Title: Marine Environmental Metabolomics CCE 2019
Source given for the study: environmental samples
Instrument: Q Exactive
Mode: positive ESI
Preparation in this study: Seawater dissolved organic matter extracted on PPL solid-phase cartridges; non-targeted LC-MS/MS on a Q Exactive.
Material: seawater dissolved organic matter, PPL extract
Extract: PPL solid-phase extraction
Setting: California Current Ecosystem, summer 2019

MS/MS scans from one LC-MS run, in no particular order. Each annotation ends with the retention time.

Spectrum(id="S1", charge="1+", precursor=346.2014, ions=[(95.0861, 0.231, "C7H11+"), (105.0703, 0.026, "C8H9+"), (118.0502, 0.089, "C4H8NO3+"), (119.0495, 0.032, "C8H7O+"), (133.0650, 0.040, "C9H9O+"), (135.0806, 0.028, "C9H11O+"), (155.0855, 0.031, "C12H11+ (loss of C8H17NO4)"), (169.1012, 0.135, "C13H13+ (loss of C7H15NO4)"), (211.1482, 0.078, "C16H19+ (loss of C4H9NO4)"), (229.1588, 0.573, "C16H21O+ (loss of C4H7NO3)"), (231.1380, 0.025, "C15H19O2+ (loss of C5H9NO2)"), (302.1751, 0.026), (346.2015, 1.000, "C20H28NO4+ (precursor)")])
Call: Ion formula C20H28NO4+; adduct and structure open. RT = 388 s

Spectrum(id="S2", charge="1+", precursor=400.1966, ions=[(107.0861, 0.162, "C8H11+"), (109.0650, 0.150, "C7H9O+"), (119.0858, 0.160, "C9H11+"), (217.1217, 0.190), (231.1372, 0.203), (241.1229, 0.178, "C16H17O2+ (loss of C3H13NO6)"), (245.1169, 0.199), (255.1378, 0.147), (259.1338, 0.315, "C16H19O3+ (loss of C3H11NO5)"), (273.1490, 0.285, "C17H21O3+ (loss of C2H9NO5)"), (277.1443, 0.184, "C16H21O4+ (loss of C3H9NO4)"), (287.1284, 0.336, "C17H19O4+ (loss of C2H11NO4)"), (291.1593, 0.235, "C17H23O4+ (loss of C2H7NO4)"), (301.1439, 0.388, "C18H21O4+ (loss of CH9NO4)"), (305.1386, 0.345, "C17H21O5+ (loss of C2H9NO3)"), (319.1545, 0.639, "C18H23O5+ (loss of CH7NO3)"), (323.1498, 0.243, "C17H23O6+ (loss of C2H7NO2)"), (329.1386, 0.208, "C19H21O5+ (loss of H9NO3)"), (329.1756, 0.150), (333.1335, 0.239, "C18H21O6+ (loss of CH9NO2)"), (337.1650, 0.447, "C18H25O6+ (loss of CH5NO2)"), (347.1495, 0.638, "C19H23O6+ (loss of 2 H2O + NH3)"), (347.1860, 0.290), (351.1440, 0.253, "C18H23O7+ (loss of CH7NO)"), (365.1214, 0.154), (365.1599, 1.000, "C19H25O7+ (loss of H2O + NH3)"), (365.1975, 0.236), (383.1704, 0.452, "C19H27O8+ (loss of NH3)")])
Call: Ion C19H30NO8+, likely [M+NH4]+ of C19H26O8; structure open. RT = 385 s

Spectrum(id="S3", charge="1+", precursor=379.1753, ions=[(81.0706, 0.243, "C6H9+"), (91.0547, 0.256, "C7H7+"), (93.0705, 0.268, "C7H9+"), (107.0860, 0.309, "C8H11+"), (119.0859, 0.258, "C9H11+"), (135.0805, 0.466, "C9H11O+"), (145.1012, 0.328), (157.1014, 0.247, "C12H13+"), (159.1169, 0.254, "C12H15+"), (171.1171, 0.263, "C13H15+"), (173.0963, 0.255, "C12H13O+"), (215.1073, 0.244, "C14H15O2+ (loss of C6H12O5)"), (251.1452, 0.251), (255.1384, 0.287, "C17H19O2+ (loss of C3H8O5)"), (269.1539, 0.561, "C18H21O2+ (loss of C2H6O5)"), (287.1641, 0.278), (297.1489, 0.510, "C19H21O3+ (loss of CH6O4)"), (301.1440, 0.276, "C18H21O4+ (loss of C2H6O3)"), (315.1593, 0.628, "C19H23O4+ (loss of CH2O2 + H2O)"), (333.1702, 0.447, "C19H25O5+ (loss of CH2O2)"), (343.1548, 0.478, "C20H23O5+ (loss of 2 H2O)"), (343.2141, 0.313), (360.2357, 0.577), (360.7377, 0.618), (361.1648, 0.836, "C20H25O6+ (loss of H2O)"), (361.2411, 0.313), (362.1638, 0.251), (379.1764, 1.000, "C20H27O7+ (precursor)")])
Call: Ion C20H27O7+, likely [M+H]+ of C20H26O7; structure open. RT = 385 s.
Possible structures for C20H26O7 [M+H]+ (probability): Chaparrinone, CC1=CC(=O)C(O)C2(C)C1CC1OC(=O)CC3C(C)C(O)C4(O)OCC13C42: 0.30; CC1=CC(=O)C(O)C2(C)C1CC1OC(=O)CC3C(C)(O)C(O)C4OCC13C42: 0.03; none of these: 0.67

Spectrum(id="S4", charge="1+", precursor=426.2120, ions=[(107.0860, 0.175, "C8H11+"), (133.1014, 0.189), (135.0805, 0.172, "C9H11O+"), (257.1532, 0.209), (267.1401, 0.172), (281.1541, 0.173, "C19H21O2+ (loss of C2H11NO6)"), (285.1132, 0.184), (285.1490, 0.246, "C18H21O3+ (loss of C3H11NO5)"), (299.1649, 0.262, "C19H23O3+ (loss of C2H9NO5)"), (303.1602, 0.186, "C18H23O4+ (loss of C3H9NO4)"), (313.1441, 0.229, "C19H21O4+ (loss of C2H11NO4)"), (317.1385, 0.178, "C18H21O5+ (loss of C3H11NO3)"), (317.1756, 0.229, "C19H25O4+ (loss of C2H7NO4)"), (327.1599, 0.428, "C20H23O4+ (loss of CH9NO4)"), (331.1176, 0.174), (331.1552, 0.321, "C19H23O5+ (loss of C2H9NO3)"), (345.1334, 0.244, "C19H21O6+ (loss of C2H11NO2)"), (345.1708, 0.601, "C20H25O5+ (loss of CH7NO3)"), (349.1644, 0.190), (355.1543, 0.263, "C21H23O5+ (loss of H9NO3)"), (363.1436, 0.306), (363.1817, 0.371, "C20H27O6+ (loss of CH5NO2)"), (373.1655, 0.561, "C21H25O6+ (loss of 2 H2O + NH3)"), (391.1369, 0.432), (391.1768, 1.000, "C21H27O7+ (loss of H2O + NH3)"), (409.1469, 0.285), (409.1932, 0.566), (426.2123, 0.173, "C21H32NO8+ (precursor)")])
Call: Ion C21H32NO8+, likely [M+NH4]+ of C21H28O8; structure open. RT = 373 s

Spectrum(id="S5", charge="1+", precursor=396.2016, ions=[(105.0704, 0.146, "C8H9+"), (107.0861, 0.134, "C8H11+"), (119.0859, 0.163, "C9H11+"), (227.1437, 0.136, "C16H19O+ (loss of C4H11NO6)"), (236.0901, 0.136), (241.1230, 0.153), (255.1384, 0.267, "C17H19O2+ (loss of C3H11NO5)"), (261.1100, 0.209), (269.1540, 0.253, "C18H21O2+ (loss of C2H9NO5)"), (273.1487, 0.158, "C17H21O3+ (loss of C3H9NO4)"), (283.1332, 0.162, "C18H19O3+ (loss of C2H11NO4)"), (287.1286, 0.140, "C17H19O4+ (loss of C3H11NO3)"), (287.1644, 0.234, "C18H23O3+ (loss of C2H7NO4)"), (297.1488, 0.324, "C19H21O3+ (loss of CH9NO4)"), (301.1436, 0.223, "C18H21O4+ (loss of C2H9NO3)"), (315.1226, 0.181), (315.1594, 0.617, "C19H23O4+ (loss of CH7NO3)"), (319.1549, 0.200, "C18H23O5+ (loss of C2H7NO2)"), (325.1435, 0.161, "C20H21O4+ (loss of H9NO3)"), (333.1330, 0.214), (333.1699, 0.440, "C19H25O5+ (loss of CH5NO2)"), (343.1544, 0.553, "C20H23O5+ (loss of 2 H2O + NH3)"), (361.1271, 0.326), (361.1648, 1.000, "C20H25O6+ (loss of H2O + NH3)"), (364.1732, 0.804), (379.1370, 0.312), (379.1758, 0.718, "C20H27O7+ (loss of NH3)"), (396.2053, 0.254, "C20H30NO7+ (precursor)")])
Call: Ion C20H30NO7+, likely [M+NH4]+ of C20H26O7; structure open. RT = 379 s

Spectrum(id="S6", charge="1+", precursor=237.1485, ions=[(93.0705, 0.033, "C7H9+ (loss of C7H12O3)"), (95.0497, 0.020, "C6H7O+ (loss of C8H14O2)"), (99.0446, 0.026, "C5H7O2+ (loss of C9H14O)"), (107.0860, 0.024, "C8H11+ (loss of C6H10O3)"), (109.0652, 0.039, "C7H9O+ (loss of C7H12O2)"), (119.0858, 0.027, "C9H11+ (loss of C5H10O3)"), (121.0651, 0.050, "C8H9O+ (loss of C6H12O2)"), (121.1014, 0.022, "C9H13+ (loss of C5H8O3)"), (131.0858, 0.040, "C10H11+ (loss of C4H10O3)"), (133.1013, 0.028), (135.0806, 0.050, "C9H11O+ (loss of C5H10O2)"), (137.0599, 0.046, "C8H9O2+ (loss of C6H12O)"), (139.0755, 0.033, "C8H11O2+ (loss of C6H10O)"), (144.0935, 0.020), (151.0755, 0.019, "C9H11O2+ (loss of C5H10O)"), (153.0911, 0.020, "C9H13O2+ (loss of C5H8O)"), (159.1169, 0.234, "C12H15+ (loss of C2H6O3)"), (161.0962, 0.022, "C11H13O+ (loss of C3H8O2)"), (163.0391, 0.025), (163.0755, 0.078, "C10H11O2+ (loss of C4H10O)"), (173.1326, 0.030, "C13H17+ (loss of CH2O2 + H2O)"), (177.0912, 0.021, "C11H13O2+ (loss of C3H8O)"), (177.1275, 0.077, "C12H17O+ (loss of C2H4O2)"), (181.0861, 0.134, "C10H13O3+ (loss of C4H8)"), (191.1428, 0.027, "C13H19O+ (loss of CH2O2)"), (201.1278, 0.022, "C14H17O+ (loss of 2 H2O)"), (219.1380, 0.089, "C14H19O2+ (loss of H2O)"), (237.1486, 1.000, "C14H21O3+ (precursor)")])
Call: Ion C14H21O3+, likely [M+H]+ of C14H20O3; structure open. RT = 400 s

Spectrum(id="S7", charge="1+", precursor=603.4369, ions=[(96.0813, 0.018, "C6H10N+"), (107.0859, 0.011), (119.0858, 0.013), (122.0968, 0.010), (133.1014, 0.015), (136.1123, 0.010), (140.1071, 0.024, "C8H14NO+"), (153.1149, 0.021), (166.1223, 0.012), (171.1170, 0.010), (246.2218, 0.165, "C17H28N+"), (262.2164, 0.013), (264.2323, 0.236, "C17H30NO+"), (508.3785, 0.035, "C30H52O6+•"), (526.3896, 0.027, "C33H52NO4+ (loss of C2H7NO2)"), (549.4048, 0.010), (567.4160, 0.098, "C35H55N2O4+ (loss of 2 H2O)"), (585.4266, 0.330, "C35H57N2O5+ (loss of H2O)"), (603.4373, 1.000, "C35H59N2O6+ (precursor)")])
Call: Ion formula C35H59N2O6+; adduct and structure open. RT = 421 s

Spectrum(id="S8", charge="1+", precursor=328.1754, ions=[(76.0400, 0.130), (81.0705, 0.084, "C6H9+"), (93.0704, 0.081, "C7H9+"), (95.0861, 0.091, "C7H11+"), (97.0653, 0.153, "C6H9O+"), (105.0703, 0.152, "C8H9+"), (109.1016, 0.270, "C8H13+"), (123.1171, 0.098, "C9H15+"), (133.1013, 0.279), (137.0962, 0.087, "C9H13O+ (loss of C7H13NO5)"), (147.1168, 0.192, "C11H15+ (loss of C5H11NO6)"), (151.1118, 0.507, "C10H15O+ (loss of C6H11NO5)"), (157.1013, 0.095, "C12H13+ (loss of C4H13NO6)"), (161.0961, 0.237, "C11H13O+ (loss of C5H13NO5)"), (175.1118, 0.337, "C12H15O+ (loss of C4H11NO5)"), (179.1067, 0.699, "C11H15O2+ (loss of C5H11NO4)"), (193.1224, 0.339, "C12H17O2+ (loss of C4H9NO4)"), (203.1067, 0.512, "C13H15O2+ (loss of C3H11NO4)"), (221.1173, 1.000, "C13H17O3+ (loss of C3H9NO3)"), (239.1277, 0.217, "C13H19O4+ (loss of C3H7NO2)"), (247.1333, 0.090, "C15H19O3+ (loss of CH7NO3)"), (253.1435, 0.612, "C14H21O4+ (loss of C2H5NO2)"), (265.1441, 0.100, "C15H21O4+ (loss of CH5NO2)"), (278.1390, 0.231, "C15H20NO4+ (loss of CH6O2)"), (293.1381, 0.171), (296.1493, 0.106, "C15H22NO5+ (loss of CH4O)"), (310.2092, 0.111), (311.1487, 0.136)])
Call: Ion formula C16H26NO6+; adduct and structure open. RT = 398 s

Spectrum(id="S9", charge="1+", precursor=349.1644, ions=[(107.0859, 0.259, "C8H11+"), (109.0654, 0.240, "C7H9O+"), (119.0861, 0.229, "C9H11+"), (131.0857, 0.242, "C10H11+"), (145.1014, 0.302), (157.1013, 0.259, "C12H13+ (loss of C7H12O6)"), (161.0963, 0.245, "C11H13O+ (loss of C8H12O5)"), (173.0962, 0.240, "C12H13O+ (loss of C7H12O5)"), (183.1168, 0.238, "C14H15+ (loss of C5H10O6)"), (187.1124, 0.233, "C13H15O+ (loss of C6H10O5)"), (197.1329, 0.244, "C15H17+ (loss of C4H8O6)"), (201.0913, 0.230, "C13H13O2+ (loss of C6H12O4)"), (201.1279, 0.247, "C14H17O+ (loss of C5H8O5)"), (211.1119, 0.230, "C15H15O+ (loss of C4H10O5)"), (215.1065, 0.225, "C14H15O2+ (loss of C5H10O4)"), (225.1279, 0.336, "C16H17O+ (loss of C3H8O5)"), (229.1222, 0.258), (239.1429, 0.245), (243.1378, 0.381), (257.1535, 0.459), (267.1384, 0.240, "C18H19O2+ (loss of CH6O4)"), (271.1337, 0.301, "C17H19O3+ (loss of C2H6O3)"), (285.1489, 0.710, "C18H21O3+ (loss of CH2O2 + H2O)"), (303.1594, 0.541, "C18H23O4+ (loss of CH2O2)"), (313.1436, 0.301, "C19H21O4+ (loss of 2 H2O)"), (331.1543, 0.802, "C19H23O5+ (loss of H2O)"), (331.1915, 0.347), (349.1642, 1.000, "C19H25O6+ (precursor)")])
Call: Ion formula C19H25O6+; adduct and structure open. RT = 398 s

Spectrum(id="S10", charge="1+", precursor=221.1171, ions=[(83.0498, 0.135, "C5H7O+ (loss of C8H10O2)"), (85.0290, 0.374, "C4H5O2+ (loss of C9H12O)"), (133.1013, 0.034), (137.0600, 0.036), (137.0962, 0.263, "C9H13O+ (loss of C4H4O2)"), (146.0727, 0.037), (161.0962, 1.000, "C11H13O+ (loss of C2H4O2)"), (163.0754, 0.144, "C10H11O2+ (loss of C3H6O)"), (165.0547, 0.558, "C9H9O3+ (loss of C4H8)"), (189.0547, 0.042), (203.1067, 0.467, "C13H15O2+ (loss of H2O)"), (221.1170, 0.158, "C13H17O3+ (precursor)")])
Call: Ion formula C13H17O3+; adduct and structure open. RT = 395 s

Spectrum(id="S11", charge="1+", precursor=363.1803, ions=[(93.0705, 0.188, "C7H9+"), (105.0704, 0.213, "C8H9+"), (107.0860, 0.192, "C8H11+"), (119.0858, 0.178, "C9H11+"), (135.0804, 0.165, "C9H11O+"), (149.0598, 0.300, "C9H9O2+"), (149.0961, 0.181, "C10H13O+"), (157.1011, 0.184, "C12H13+"), (161.0962, 0.288, "C11H13O+"), (163.0754, 0.183, "C10H11O2+"), (173.0963, 0.232, "C12H13O+ (loss of C8H14O5)"), (191.0704, 0.438, "C11H11O3+ (loss of C9H16O3)"), (225.1272, 0.170), (239.1436, 0.193, "C17H19O+ (loss of C3H8O5)"), (243.1382, 0.198, "C16H19O2+ (loss of C4H8O4)"), (257.1534, 0.242), (267.1383, 0.177, "C18H19O2+ (loss of C2H8O4)"), (271.1682, 0.199), (281.1540, 0.250, "C19H21O2+ (loss of CH6O4)"), (285.1483, 0.554), (299.1646, 0.463, "C19H23O3+ (loss of CH2O2 + H2O)"), (303.1591, 0.459), (309.1480, 0.195), (317.1752, 0.282, "C19H25O4+ (loss of CH2O2)"), (327.1586, 0.535), (345.1330, 0.181), (345.1698, 1.000, "C20H25O5+ (loss of H2O)"), (363.1809, 0.572, "C20H27O6+ (precursor)")])
Call: Ion formula C20H27O6+; adduct and structure open. RT = 405 s

Spectrum(id="S12", charge="1+", precursor=347.1850, ions=[(105.0702, 0.332, "C8H9+"), (133.1011, 0.317), (135.0806, 0.355, "C9H11O+"), (145.1012, 0.302), (146.0602, 0.545), (157.1011, 0.346, "C12H13+ (loss of C8H14O5)"), (159.0807, 0.320, "C11H11O+ (loss of C9H16O4)"), (161.0961, 0.345, "C11H13O+ (loss of C9H14O4)"), (171.1170, 0.377, "C13H15+ (loss of C7H12O5)"), (173.0963, 0.310, "C12H13O+ (loss of C8H14O4)"), (173.1327, 0.490, "C13H17+ (loss of C7H10O5)"), (183.1167, 0.324, "C14H15+ (loss of C6H12O5)"), (185.1328, 0.303, "C14H17+ (loss of C6H10O5)"), (199.1118, 0.409, "C14H15O+ (loss of C6H12O4)"), (201.1274, 0.659, "C14H17O+ (loss of C6H10O4)"), (229.1219, 0.536), (241.1217, 0.358), (241.1584, 0.443), (269.1540, 0.547, "C18H21O2+ (loss of C2H6O3)"), (283.1335, 0.336, "C18H19O3+ (loss of C2H8O2)"), (283.1697, 0.644, "C19H23O2+ (loss of CH2O2 + H2O)"), (287.1649, 0.428, "C18H23O3+ (loss of C2H4O2)"), (301.1441, 0.413, "C18H21O4+ (loss of C2H6O)"), (301.1811, 0.408, "C19H25O3+ (loss of CH2O2)"), (311.1649, 0.769, "C20H23O3+ (loss of 2 H2O)"), (329.1416, 0.544), (329.1754, 1.000, "C20H25O4+ (loss of H2O)"), (347.1859, 0.970, "C20H27O5+ (precursor)")])
Call: Ion formula C20H27O5+; adduct and structure open. RT = 406 s

Spectrum(id="S13", charge="1+", precursor=313.2598, ions=[(93.0707, 0.037, "C7H9+"), (95.0863, 0.041, "C7H11+"), (105.0702, 0.033, "C8H9+"), (107.0861, 0.041, "C8H11+"), (119.0858, 0.040, "C9H11+ (loss of C7H22N4O2)"), (121.1015, 0.036, "C9H13+ (loss of C7H20N4O2)"), (140.1436, 0.036, "C9H18N+ (loss of C7H15N3O2)"), (145.1019, 0.033), (152.1434, 0.199, "C10H18N+ (loss of C6H15N3O2)"), (153.1273, 0.042, "C10H17O+ (loss of C6H16N4O)"), (170.1541, 0.151, "C10H20NO+ (loss of C6H13N3O)"), (171.1162, 0.037), (195.1495, 0.053, "C11H19N2O+ (loss of C5H14N2O)"), (198.1594, 0.035), (212.1759, 0.381, "C11H22N3O+ (loss of C5H11NO)"), (236.2012, 0.076, "C15H26NO+ (loss of CH7N3O)"), (249.1490, 0.032), (253.1250, 0.034), (253.2273, 0.099), (254.2116, 0.133, "C15H28NO2+ (loss of CH5N3)"), (277.1435, 0.041), (278.1463, 0.033), (279.2065, 0.045), (295.1580, 0.038), (295.2063, 0.074), (296.1582, 0.037), (296.2331, 0.146), (313.2601, 1.000, "C16H33N4O2+ (precursor)")])
Call: Ion C16H33N4O2+, likely [M+H]+ of C16H32N4O2; structure open. RT = 374 s

Spectrum(id="S14", charge="1+", precursor=239.1277, ions=[(83.0498, 0.162, "C5H7O+ (loss of C8H12O3)"), (85.0291, 0.933, "C4H5O2+ (loss of C9H14O2)"), (93.0705, 0.137, "C7H9+ (loss of C6H10O4)"), (95.0861, 0.486, "C7H11+ (loss of C6H8O4)"), (97.0653, 0.406, "C6H9O+ (loss of C7H10O3)"), (107.0860, 0.511, "C8H11+ (loss of C5H8O4)"), (109.0652, 0.154, "C7H9O+ (loss of C6H10O3)"), (109.1016, 0.146, "C8H13+ (loss of C5H6O4)"), (111.0445, 0.144, "C6H7O2+ (loss of C7H12O2)"), (113.0965, 0.178, "C7H13O+ (loss of C6H6O3)"), (121.0651, 0.257, "C8H9O+ (loss of C5H10O3)"), (125.0964, 1.000, "C8H13O+ (loss of C5H6O3)"), (133.1013, 0.151), (135.0806, 0.137, "C9H11O+ (loss of C4H8O3)"), (137.0963, 0.906, "C9H13O+ (loss of C4H6O3)"), (139.0755, 0.378, "C8H11O2+ (loss of C5H8O2)"), (153.0912, 0.258, "C9H13O2+ (loss of C4H6O2)"), (155.1068, 0.224, "C9H15O2+ (loss of C4H4O2)"), (161.0962, 0.438, "C11H13O+ (loss of C2H6O3)"), (163.0755, 0.370, "C10H11O2+ (loss of C3H8O2)"), (175.1120, 0.138, "C12H15O+ (loss of CH2O2 + H2O)"), (179.1068, 0.681, "C11H15O2+ (loss of C2H4O2)"), (181.0860, 0.183, "C10H13O3+ (loss of C3H6O)"), (193.1226, 0.252, "C12H17O2+ (loss of CH2O2)"), (197.1174, 0.283, "C11H17O3+ (loss of C2H2O)"), (203.1068, 0.345, "C13H15O2+ (loss of 2 H2O)"), (221.1173, 0.873, "C13H17O3+ (loss of H2O)"), (239.1276, 0.646, "C13H19O4+ (precursor)")])
Call: Ion formula C13H19O4+; adduct and structure open. RT = 377 s

Spectrum(id="S15", charge="1+", precursor=314.2114, ions=[(79.0549, 0.015, "C6H7+"), (81.0706, 0.014, "C6H9+"), (91.0548, 0.025, "C7H7+"), (93.0704, 0.038, "C7H9+"), (95.0497, 0.015, "C6H7O+"), (105.0704, 0.021, "C8H9+"), (119.0858, 0.017, "C9H11+ (loss of C11H17NO2)"), (121.0651, 0.014, "C8H9O+ (loss of C12H19NO)"), (131.0854, 0.014, "C10H11+ (loss of C10H17NO2)"), (132.0810, 0.024, "C9H10N+ (loss of C11H18O2)"), (133.0650, 0.038, "C9H9O+ (loss of C11H19NO)"), (133.0886, 0.059), (143.0856, 0.017, "C11H11+ (loss of C9H17NO2)"), (145.1009, 0.014), (146.0965, 0.196, "C10H12N+ (loss of C10H16O2)"), (147.1042, 0.037, "C10H13N+•"), (158.0963, 0.017, "C11H12N+ (loss of C9H16O2)"), (160.1118, 0.016, "C11H14N+ (loss of C9H14O2)"), (169.1012, 0.018, "C13H13+ (loss of C7H15NO2)"), (187.1119, 0.015, "C13H15O+ (loss of C7H13NO)"), (189.1276, 0.014, "C13H17O+ (loss of C7H11NO)"), (229.1219, 0.015), (246.1489, 0.287, "C15H20NO2+ (loss of C5H8)"), (279.1226, 0.014), (279.1588, 0.014), (296.2014, 0.051, "C20H26NO+ (loss of H2O)"), (297.1333, 0.015), (314.2117, 1.000, "C20H28NO2+ (precursor)")])
Call: Ion C20H28NO2+, likely [M+H]+ of C20H27NO2; structure open. RT = 411 s

Spectrum(id="S16", charge="1+", precursor=490.3166, ions=[(81.0706, 0.029), (93.0704, 0.051, "C7H9+"), (110.0968, 0.899, "C7H12N+"), (416.3163, 0.087, "C26H42NO3+ (loss of C2H2O3)"), (462.3225, 0.028), (472.3062, 0.385, "C28H42NO5+ (loss of H2O)"), (490.3167, 1.000, "C28H44NO6+ (precursor)")])
Call: Ion formula C28H44NO6+; adduct and structure open. RT = 423 s

Spectrum(id="S17", charge="1+", precursor=571.3380, ions=[(79.0549, 0.031), (93.0704, 0.042, "C7H9+"), (94.0657, 0.074, "C6H8N+"), (96.0813, 0.059, "C6H10N+"), (98.0969, 0.037), (105.0703, 0.056, "C8H9+"), (107.0859, 0.033), (119.0858, 0.035), (122.0967, 0.032), (133.0649, 0.078, "C9H9O+"), (133.1012, 0.046), (134.0966, 0.041, "C9H12N+"), (148.1122, 0.033), (150.0915, 0.106, "C9H12NO+"), (150.1278, 0.056, "C10H16N+"), (168.1023, 0.038), (178.1228, 0.134, "C11H16NO+"), (196.1335, 0.055, "C11H18NO2+"), (250.1802, 0.033), (300.2319, 0.036), (318.2426, 0.079), (450.3006, 0.051, "C29H40NO3+ (loss of C3H7NO4)"), (468.3118, 0.039), (485.3374, 0.044), (509.3379, 0.103, "C31H45N2O4+ (loss of CH2O3)"), (527.3484, 1.000, "C31H47N2O5+ (loss of CO2)"), (571.3383, 0.258, "C32H47N2O7+ (precursor)")])
Call: Ion C32H47N2O7+, likely [M+H]+ of C32H46N2O7; structure open. RT = 407 s

Spectrum(id="S18", charge="1+", precursor=225.1484, ions=[(95.0861, 0.034), (99.0446, 0.039), (105.0703, 0.037), (107.0859, 0.044, "C8H11+ (loss of C5H10O3)"), (119.0858, 0.040), (121.1015, 1.000, "C9H13+ (loss of C4H8O3)"), (123.0808, 0.034), (149.0962, 0.070, "C10H13O+ (loss of C3H8O2)"), (161.1326, 0.111, "C12H17+ (loss of CH2O2 + H2O)"), (179.1431, 0.071, "C12H19O+ (loss of CH2O2)"), (207.1381, 0.321, "C13H19O2+ (loss of H2O)"), (225.1484, 0.167, "C13H21O3+ (precursor)")])
Call: Ion C13H21O3+, likely [M+H]+ of C13H20O3; structure open. RT = 396 s
